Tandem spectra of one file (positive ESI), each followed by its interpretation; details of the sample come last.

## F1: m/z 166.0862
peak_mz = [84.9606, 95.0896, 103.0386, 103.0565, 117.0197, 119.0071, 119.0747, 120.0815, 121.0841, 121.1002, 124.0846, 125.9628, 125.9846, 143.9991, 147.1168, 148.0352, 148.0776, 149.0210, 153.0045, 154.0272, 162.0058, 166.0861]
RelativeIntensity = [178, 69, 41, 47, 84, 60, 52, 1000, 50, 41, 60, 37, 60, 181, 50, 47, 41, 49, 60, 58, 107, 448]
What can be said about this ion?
Likely formula C9H11NO2 ([M+H]+, ion C9H12NO2+). It comes off at 33 s.
Ranked candidates: 0.10 Phenylalanine, NC(Cc1ccccc1)C(=O)O as [M+H]+; 0.04 Cinnamic acid, O=C(O)C=Cc1ccccc1 as [M+NH4]+; 0.04 2,3,4,5-tetrahydro-1H-indole-2-carboxylic acid, O=C(O)C1CC2=C(C=CCC2)N1 as [M+H]+; 0.82 something else
Annotated peaks: 120.0815 C8H10N+ loss of CH2O2; 166.0861 C9H12NO2+ precursor

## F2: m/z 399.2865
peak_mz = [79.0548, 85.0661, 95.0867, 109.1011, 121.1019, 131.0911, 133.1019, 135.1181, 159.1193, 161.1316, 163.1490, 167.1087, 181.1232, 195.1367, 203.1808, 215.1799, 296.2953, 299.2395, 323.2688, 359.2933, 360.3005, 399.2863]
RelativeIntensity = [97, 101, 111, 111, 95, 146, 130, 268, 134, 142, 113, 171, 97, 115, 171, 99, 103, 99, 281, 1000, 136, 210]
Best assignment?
Lithocholic acid, CC(CCC(=O)O)C1CCC2C3CCC4CC(O)CCC4(C)C3CCC12C or a close isomer (C24H40O3, [M+Na]+). It comes off at 368 s.
Ranked candidates for C24H40O3 [M+Na]+: 0.46 Lithocholic acid, CC(CCC(=O)O)C1CCC2C3CCC4CC(O)CCC4(C)C3CCC12C; 0.11 CC(CCC(=O)O)C1CCC2C3CCC4(O)CCCCC4(C)C3CCC12C; 0.09 7alpha-Hydroxy-5beta-cholan-24-oic Acid, CC(CCC(=O)O)C1CCC2C3C(O)CC4CCCCC4(C)C3CCC12C; 0.07 CC(CCC(=O)O)C1CCC2C3CCC4CCCC(O)C4(C)C3CCC12C; 0.06 CC(CCC1CCC2C3CCC4CC(O)CCC4(C)C3CCC12C)C(=O)O; 0.21 something else
Annotated peaks: 79.0548 C6H7+; 85.0661 C5H9O+; 95.0867 C7H11+; 109.1011 C8H13+; 121.1019 C9H13+; 133.1019 C10H13+; 135.1181 C10H15+; 161.1316 C12H17+; 163.1490 C12H19+; 181.1232 C11H17O2+; 203.1808 C15H23+ loss of C9H17NaO3; 215.1799 C16H23+ loss of C8H17NaO3; 299.2395 C21H31O+ loss of C3H9NaO2; 399.2863 C24H40NaO3+ precursor

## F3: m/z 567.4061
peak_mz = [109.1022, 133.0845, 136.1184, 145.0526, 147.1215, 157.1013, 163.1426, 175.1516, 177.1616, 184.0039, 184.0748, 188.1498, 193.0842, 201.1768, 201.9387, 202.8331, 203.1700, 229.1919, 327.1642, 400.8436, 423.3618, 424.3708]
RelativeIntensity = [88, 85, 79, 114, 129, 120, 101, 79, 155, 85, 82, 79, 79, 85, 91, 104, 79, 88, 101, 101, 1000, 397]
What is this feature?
The ion is C36H55O5+. It comes off at 416 s.
Annotated peaks: 109.1022 C8H13+; 157.1013 C12H13+; 423.3618 C30H47O+ loss of C6H8O4

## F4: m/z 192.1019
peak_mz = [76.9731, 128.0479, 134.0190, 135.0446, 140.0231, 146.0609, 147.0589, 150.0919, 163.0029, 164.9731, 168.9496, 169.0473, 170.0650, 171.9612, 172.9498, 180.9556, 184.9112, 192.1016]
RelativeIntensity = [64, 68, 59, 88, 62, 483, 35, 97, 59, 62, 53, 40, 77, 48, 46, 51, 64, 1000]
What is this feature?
The ion is C11H14NO2+. It comes off at 126 s.
Annotated peaks: 135.0446 C8H7O2+ loss of C3H7N; 146.0609 C9H8NO+ loss of C2H6O; 150.0919 C9H12NO+ loss of C2H2O; 192.1016 C11H14NO2+ precursor

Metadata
Source: Homo sapiens
Acquired on: impact
Sample metadata: extract: ethanol-water (9:1); material: feces; method: C18 reverse phase, ESI positive, Maxis Impact HD; clinical group: healthy; time: day 12
Dataset: Malawi Legume Study
